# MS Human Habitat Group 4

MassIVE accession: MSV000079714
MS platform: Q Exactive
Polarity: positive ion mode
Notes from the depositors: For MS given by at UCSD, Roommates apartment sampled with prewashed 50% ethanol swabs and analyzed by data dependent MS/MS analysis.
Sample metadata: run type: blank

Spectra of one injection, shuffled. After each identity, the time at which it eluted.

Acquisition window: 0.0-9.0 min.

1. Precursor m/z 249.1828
79.0548 22 C6H7+
81.0704 57 C6H9+
87.0202 8
95.0859 12 C7H11+
109.1013 8 C8H13+
127.0503 7
130.0247 7
149.0232 26
170.0559 14
249.1826 100 precursor
Interpretation: C14H26NaO2+; most likely C14H26O2 as [M+Na]+. No structure assigned. This ion alone may not settle the call. Confidence 0.91. Observed at 5.1 min.

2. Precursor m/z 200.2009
83.0860 5 C6H11+
88.0761 12 C4H10NO+
97.1015 5 C7H13+
102.0916 8 C5H12NO+
116.1072 3 C6H14NO+
128.9508 5
146.9611 4
158.9612 2
163.1478 2
200.2007 100 precursor
Interpretation: C12H26NO+; most likely C12H25NO as [M+H]+. No structure assigned. Confidence 0.94. Observed at 5.1 min.
Structure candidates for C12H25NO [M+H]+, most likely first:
- N,N-Dimethyldecanamide, CCCCCCCCCC(=O)N(C)C: 0.30
- Dodecanamide, CCCCCCCCCCCC(N)=O: 0.10
- none of these: 0.60

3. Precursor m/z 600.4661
85.1017 20 C6H13+
89.0601 100 C4H9O2+
133.0858 59 C6H13O3+
177.1120 21 C8H17O4+
257.2465 8
265.2518 9
283.2626 9
299.2575 8
321.2398 10
583.4400 10 C30H63O10+
Interpretation: Tentative: Polidocanol (C30H62O10, [M+NH4]+), CCCCCCCCCCCCOCCOCCOCCOCCOCCOCCOCCOCCOCCO, or a close isomer. The spectrum does not place double bonds or branches. (Organic oxygen compounds > Organooxygen compounds). Observed at 5.5 min.

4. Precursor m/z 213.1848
81.0704 31 C6H9+
83.0860 83 C6H11+
95.0859 36 C7H11+
97.1016 100 C7H13+
107.0858 29 C8H11+
111.1170 50 C8H15+
121.1013 39
125.0962 27 C8H13O+
177.1636 75 C13H21+
195.1742 68 C13H23O+
Interpretation: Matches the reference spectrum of delta-Tridecalactone. Formula C13H24O2, ion [M+H]+, structure CCCCCCCCC1CCCC(=O)O1. Class: Organoheterocyclic compounds > Lactones. Observed at 5.3 min.

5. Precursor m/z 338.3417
81.0704 35 C6H9+
83.0860 59 C6H11+
95.0859 42 C7H11+
97.1015 60 C7H13+
109.1014 29 C8H13+
111.1170 31 C8H15+
121.1013 27 C9H13+
135.1167 27 C10H15+
321.3204 37
338.3412 100 precursor
Interpretation: Composition C22H44NO+; not identified further. Class: Fatty Acyls. Confidence 1.00. Observed at 5.7 min.

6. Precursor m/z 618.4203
85.1017 42 C6H13+
89.0601 100 C4H9O2+
121.0649 46 C8H9O+
133.0859 74 C6H13O3+
165.0910 36 C10H13O2+
205.1069 24 C9H17O5+
247.2052 51 C17H27O+
291.2314 65 C19H31O2+
321.2396 23
618.4203 75 precursor
Interpretation: C32H60NO10+; most likely C32H56O10 as [M+NH4]+. No structure assigned. Confidence 0.98. Observed at 5.6 min.
Structure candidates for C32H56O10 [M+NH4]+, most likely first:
- CCCCCCCCCc1ccc(OCCOCCOCCOCCOCCOCCOCCOCCC(=O)O)cc1: 0.30
- CCCCCCCCCc1ccc(OCCOCCOCCOCCOCCOCCOCCOCC(=O)OC)cc1: 0.03
- none of these: 0.67

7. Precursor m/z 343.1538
81.0704 5 C6H9+
95.0163 4
95.0859 5 C7H11+
105.0338 67 C7H5O+
106.0370 6
109.1013 3
163.0751 100 C10H11O2+
164.0785 13
Interpretation: Composition C20H23O5+; not identified further. Class: Benzene and substituted derivatives. Confidence 1.00. Observed at 5.3 min.

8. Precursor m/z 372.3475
81.0704 67 C6H9+
83.0860 87 C6H11+
95.0859 97 C7H11+
97.1015 100 C7H13+
109.1027 60
111.1171 51 C8H15+
121.1013 30 C9H13+
123.1170 38 C9H15+
319.2988 59 C22H39O+
331.2233 32
Interpretation: Composition C22H46NO3+; not identified further. Confidence 1.00. Observed at 5.3 min.

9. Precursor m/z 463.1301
91.0578 22 C4H11S+
167.0552 22
223.0633 69
224.0638 15
225.0423 59
285.0084 13 C12H6F3NO2S+•
299.0610 100 C16H13NO3S+•
300.0615 30
301.0589 12 C16H8F3N2O+
355.0692 16 C19H10F3N2O2+
Interpretation: Composition C23H22F3N2O3S+; not identified further. Confidence 0.92. Observed at 5.6 min.

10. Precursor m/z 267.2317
81.0704 56 C6H9+
83.0860 62 C6H11+
85.0288 64 C4H5O2+
95.0859 92 C7H11+
97.1015 56 C7H13+
109.1014 68 C8H13+
111.1170 25 C8H15+
113.0599 20 C6H9O2+
123.1168 31 C9H15+
267.2318 100 precursor
Interpretation: Composition C17H31O2+; not identified further. Confidence 0.99. Observed at 5.6 min.

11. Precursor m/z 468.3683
95.0859 11 C7H11+
373.3101 11 C25H41O2+
397.3094 34 C27H41O2+
398.3122 13
415.3197 100 C27H43O3+
416.3231 38
433.3300 42 C27H45O4+
434.3338 16
450.2356 10
451.2303 11
Interpretation: C27H50NO5+; most likely C27H46O5 as [M+NH4]+. No structure assigned. Confidence 0.95. Observed at 5.7 min.

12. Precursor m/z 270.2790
102.0916 2 C5H12NO+
109.1015 1 C8H13+
147.0800 1
158.1537 22 C9H20NO+
159.1572 2
169.1009 1
228.1512 1
253.1943 1
257.1893 1
270.2787 100 precursor
Interpretation: C17H36NO+; most likely C17H35NO as [M+H]+. No structure assigned. Confidence 0.94. Observed at 5.7 min.
Structure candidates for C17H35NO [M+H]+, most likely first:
- N-octylnonanamide, CCCCCCCCNC(=O)CCCCCCCC: 0.14
- N-(2-ethylhexyl)-3,5,5-trimethylhexanamide, CCCCC(CC)CNC(=O)CC(C)CC(C)(C)C: 0.09
- 7-methyl-N-octyloctanamide, CCCCCCCCNC(=O)CCCCCC(C)C: 0.06
- none of these: 0.71

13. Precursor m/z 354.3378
81.0704 61 C6H9+
83.0860 78 C6H11+
95.0859 69 C7H11+
97.1015 100 C7H13+
109.1014 41 C8H13+
111.1170 57 C8H15+
310.3100 45 C20H40NO+
319.2988 32 C22H39O+
338.3427 32
354.3371 41 precursor
Interpretation: Composition C22H44NO2+; not identified further. Confidence 0.96. Observed at 5.7 min.

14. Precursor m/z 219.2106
81.0704 39 C6H9+
93.0704 33 C7H9+
95.0859 48 C7H11+
107.0870 38
109.1014 34 C8H13+
121.1013 62 C9H13+
135.1167 65 C10H15+
149.1324 45 C11H17+
165.0908 32
219.2139 100
Interpretation: Composition C16H27+; not identified further. Confidence 0.99. Observed at 5.2 min.

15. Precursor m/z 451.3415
89.0602 27
95.0869 19
101.0713 27
109.1013 15 C8H13+
133.0859 15
397.3094 40 C27H41O2+
398.3127 14
415.3201 100 C27H43O3+
416.3237 40
433.3393 15
Interpretation: Composition C27H47O5+; not identified further. Class: Steroids and steroid derivatives. Confidence 0.99. Observed at 5.7 min.

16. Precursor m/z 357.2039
95.0859 6 C7H11+
121.0647 4 C8H9O+
127.0754 12 C7H11O2+
201.1635 14 C15H21+
227.1270 8
274.0519 10
289.2157 27
290.2192 6
317.2080 10
357.2032 100 precursor
Interpretation: Composition C20H30NaO4+; not identified further. This ion alone may not settle the call. Confidence 0.92. Observed at 5.3 min.

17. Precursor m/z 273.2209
95.0858 1 C7H11+
107.0857 1 C8H11+
109.1014 1 C8H13+
135.0802 1 C9H11O+
177.1635 2 C13H21+
203.1428 15 C14H19O+
204.1460 3
217.1581 1 C15H21O+
255.2103 1 C19H27+
273.2207 100 precursor
Interpretation: C19H29O+; most likely C19H28O as [M+H]+. No structure assigned. Confidence 0.92. Observed at 5.7 min.

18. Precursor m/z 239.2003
81.0704 45 C6H9+
83.0860 44 C6H11+
85.0289 70 C4H5O2+
91.0546 79 C7H7+
95.0859 62 C7H11+
97.1015 37 C7H13+
109.1014 55 C8H13+
123.1169 36 C9H15+
221.1898 32 C15H25O+
239.2001 100 precursor
Interpretation: Composition C15H27O2+; not identified further. Confidence 0.99. Observed at 5.4 min.

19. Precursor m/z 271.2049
81.0704 4 C6H9+
95.0859 6 C7H11+
109.1013 7 C8H13+
159.1167 4 C12H15+
187.1115 15 C13H15O+
199.1480 5 C15H19+
215.1428 4 C15H19O+
217.1584 5 C15H21O+
253.1944 4 C19H25+
271.2051 100 precursor
Interpretation: Best ion formula, uncertain: C19H27O+. Confidence 0.64. Observed at 5.6 min.

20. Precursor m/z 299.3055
81.0704 3
83.0860 3
95.0859 4 C7H11+
97.1015 3
109.1013 3
255.1740 3
282.2787 100 C18H36NO+
283.2045 2
283.2823 24
299.3051 9 precursor
Interpretation: C18H39N2O+; most likely C18H38N2O as [M+H]+. No structure assigned. Class: Fatty Acyls. Confidence 0.73. Observed at 5.2 min.

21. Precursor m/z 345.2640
81.0704 65 C6H9+
83.0860 91 C6H11+
95.0163 72
95.0859 78 C7H11+
97.1015 100 C7H13+
109.1014 61 C8H13+
111.1170 58 C8H15+
245.2260 54 C18H29+
263.2366 69 C18H31O+
329.1747 50
Interpretation: C19H37O5+; most likely C19H36O5 as [M+H]+. No structure assigned. Confidence 0.94. Observed at 5.1 min.
Structure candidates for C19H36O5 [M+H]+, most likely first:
- bempedoic acid, CC(C)(CCCCCC(O)CCCCCC(C)(C)C(=O)O)C(=O)O: 0.48
- none of these: 0.52

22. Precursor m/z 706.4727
85.1016 55 C6H13+
87.0454 31
89.0601 100 C4H9O2+
121.0648 44 C8H9O+
133.0859 80 C6H13O3+
165.0907 30 C10H13O2+
205.1067 40 C9H17O5+
247.2052 65 C17H27O+
291.2315 82 C19H31O2+
706.4728 96 precursor
Interpretation: C36H68NO12+; most likely C36H64O12 as [M+NH4]+. No structure assigned. Confidence 0.92. Observed at 5.6 min.
Structure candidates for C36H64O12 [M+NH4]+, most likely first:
- CCCCCCCCCc1ccc(OCCOCCOCCOCCOCCOCCOCCOCCOCCOCCC(=O)O)cc1: 0.25
- CCCCCCCCCc1ccc(OCCOCCOCCOCCOCCOCCOCCOCCOCCOCC(=O)OC)cc1: 0.04
- none of these: 0.71

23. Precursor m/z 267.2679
81.0704 54 C6H9+
83.0860 64 C6H11+
85.0289 19
95.0859 100 C7H11+
97.1015 62 C7H13+
98.9845 47
109.1014 79 C8H13+
111.1171 27 C8H15+
123.1170 35 C9H15+
267.2715 20 precursor
Interpretation: Composition C18H35O+; not identified further. Confidence 1.00. Observed at 5.7 min.

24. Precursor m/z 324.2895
81.0703 58 C6H9+
83.0860 67 C6H11+
85.1016 59 C6H13+
95.0858 67 C7H11+
97.1015 66 C7H13+
121.1012 55 C9H13+
135.1167 61 C10H15+
149.1323 54 C11H17+
247.2415 100 C18H31+
265.2520 99 C18H33O+
Interpretation: Composition C20H38NO2+; not identified further. Confidence 0.98. Observed at 5.5 min.

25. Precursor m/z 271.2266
81.0704 54 C6H9+
83.0860 55 C6H11+
95.0859 71 C7H11+
97.1015 60 C7H13+
99.0807 41 C6H11O+
109.1014 48 C8H13+
111.1170 33 C8H15+
123.1169 33 C9H15+
217.1948 41 C16H25+
271.2265 100 precursor
Interpretation: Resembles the [M+H]+ spectrum of 12-Hydroxy lauric acid (O=C(O)CCCCCCCCCCCO, m/z 217.1798); the precursor differs by +C4H6. That gives C16H30O3 ([M+H]+). The scaffold is a hypothesis. Observed at 5.2 min.

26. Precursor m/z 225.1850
81.0704 35 C6H9+
83.0860 40 C6H11+
85.0289 75 C4H5O2+
95.0859 54 C7H11+
97.1016 45 C7H13+
105.0338 70
109.1014 47 C8H13+
113.0599 49 C6H9O2+
119.0492 46
225.1846 100 precursor
Interpretation: Best ion formula, uncertain: C14H25O2+. Confidence 0.81. Observed at 5.3 min.

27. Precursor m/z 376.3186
85.1016 2 C6H13+
89.0601 2
95.0858 1 C7H11+
129.0181 1
151.0964 2
185.0809 1
331.2603 4 C20H36NaO2+
332.2944 2
335.1669 1
376.3183 100 precursor
Interpretation: Composition C22H43NNaO2+; not identified further. This ion alone may not settle the call. Confidence 0.94. Observed at 5.7 min.

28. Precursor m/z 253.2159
81.0704 80 C6H9+
83.0860 57 C6H11+
85.1016 39 C6H13+
95.0859 100 C7H11+
97.1015 55 C7H13+
109.1014 75 C8H13+
113.0962 31 C7H13O+
121.1013 34 C9H13+
123.1169 39 C9H15+
127.1117 34 C8H15O+
Interpretation: Composition C16H29O2+; not identified further. Class: Fatty Acyls. Confidence 1.00. Observed at 5.3 min.

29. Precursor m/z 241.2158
81.0704 74 C6H9+
83.0860 58 C6H11+
95.0859 100 C7H11+
97.1015 52 C7H13+
109.1014 83 C8H13+
121.1012 37 C9H13+
123.1168 42 C9H15+
135.1167 38
149.1324 36
241.2156 87 precursor
Interpretation: C15H29O2+; most likely C15H28O2 as [M+H]+. No structure assigned. Confidence 0.86. Observed at 5.4 min.

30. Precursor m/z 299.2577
81.0704 73 C6H9+
83.0860 97 C6H11+
95.0859 94 C7H11+
97.1015 100 C7H13+
99.0808 55 C6H11O+
109.1014 68 C8H13+
111.1170 47 C8H15+
123.1169 36 C9H15+
263.2365 34 C18H31O+
299.2576 77 precursor
Interpretation: Composition C18H35O3+; not identified further. Confidence 1.00. Observed at 5.5 min.
